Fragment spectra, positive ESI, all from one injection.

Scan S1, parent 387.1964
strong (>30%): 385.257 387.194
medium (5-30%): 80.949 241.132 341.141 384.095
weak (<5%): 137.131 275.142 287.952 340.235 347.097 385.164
No annotation. Eluted at 13.9 min.

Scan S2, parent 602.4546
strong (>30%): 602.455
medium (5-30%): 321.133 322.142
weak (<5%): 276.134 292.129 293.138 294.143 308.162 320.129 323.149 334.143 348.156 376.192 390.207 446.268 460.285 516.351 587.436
Not annotated. Eluted at 13.8 min.

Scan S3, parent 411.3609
strong (>30%): 411.362 [C29H47O+ precursor]
medium (5-30%): 97.065 [C6H9O+] 109.064 [C7H9O+]
weak (<5%): 83.086 95.086 [C7H11+] 97.101 [C7H13+] 123.080 [C8H11O+] 123.116 [C9H15+] 135.119 137.130 161.133 [C12H17+] 173.131 [C13H17+] 177.121 177.165 203.148 313.252 [C22H33O+] 314.258 [C22H34O+•] 409.384
Composition C29H47O+; not identified further. Likely class: Steroids and steroid derivatives. Eluted at 12.9 min.
Candidates for C29H46O [M+H]+, with the chance of each: Stigmasta-4,22-dien-3-one, CCC(C=CC(C)C1CCC2C3CCC4=CC(=O)CCC4(C)C3CCC12C)C(C)C: 14%; C=C(CCC(C)C1CCC2C3CCC4=CC(=O)CCC4(C)C3CCC12C)C(C)(C)C: 12%; CC(C)=C(C)CCC(C)C1CCC2C3C(C)CC4=CC(=O)CCC4(C)C3CCC12C: 7%; C=C(C)C(C)(C)CCC(C)C1CCC2C3CCC4=CC(=O)CCC4(C)C3CCC12C: 6%; other: 61%

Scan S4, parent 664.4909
strong (>30%): 523.473 [C33H63O4+] 646.484 647.489 664.495 [C35H71NO8P+ precursor]
medium (5-30%): 202.118 242.120 322.141 338.169 [C14H29NO6P+] 365.162 366.176 524.474 574.424 [C31H61NO6P+] 588.440 628.475 648.463 661.514 661.555 662.501
Fragments are those of a phosphatidylethanolamine. Mass fits PE 30:0, C35H70NO8P, as [M+H]+. Eluted at 12.9 min.

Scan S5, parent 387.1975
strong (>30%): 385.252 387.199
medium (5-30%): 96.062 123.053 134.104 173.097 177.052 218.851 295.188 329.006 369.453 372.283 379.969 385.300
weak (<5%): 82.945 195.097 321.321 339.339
Unknown. Eluted at 13.5 min.

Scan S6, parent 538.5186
strong (>30%): 264.268 [C18H34N+] 282.280 520.507 [C34H66NO2+]
medium (5-30%): 252.269 [C17H34N+] 265.269 521.511
weak (<5%): 253.271 283.282 502.493 536.583
Cer 18:1;O2/16:0, C34H67NO3, [M+H]+; ceramide by its class-specific fragments. Eluted at 13.7 min.

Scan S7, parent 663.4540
strong (>30%): 439.203 [C26H32O4P+] 495.267 [C30H40O4P+] 551.328 [C34H48O4P+] 607.392 [C38H56O4P+] 663.453 [C42H64O4P+ precursor]
medium (5-30%): 251.045 327.077 383.140 [C22H24O4P+] 384.142 440.205 496.270 552.330 608.393
weak (<5%): 147.115 307.107 328.080 553.336 609.399
Neutral formula C42H63O4P ([M+H]+); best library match Tris(2,4-di-tert-butylphenyl)phosphate, SMILES CC(C)(C)c1ccc(OP(=O)(Oc2ccc(C(C)(C)C)cc2C(C)(C)C)Oc2ccc(C(C)(C)C)cc2C(C)(C)C)c(C(C)(C)C)c1. Compound class: Organic acids and derivatives / Organic phosphoric acids and derivatives. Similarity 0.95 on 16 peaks. Eluted at 14.3 min.

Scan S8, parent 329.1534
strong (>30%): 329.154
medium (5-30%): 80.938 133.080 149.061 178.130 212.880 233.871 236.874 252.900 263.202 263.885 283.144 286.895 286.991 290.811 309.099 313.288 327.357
No annotation. Eluted at 13.5 min.

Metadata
Organism or sample type: Mus musculus
Acquired on: maXis
Run details: material: feces
Project: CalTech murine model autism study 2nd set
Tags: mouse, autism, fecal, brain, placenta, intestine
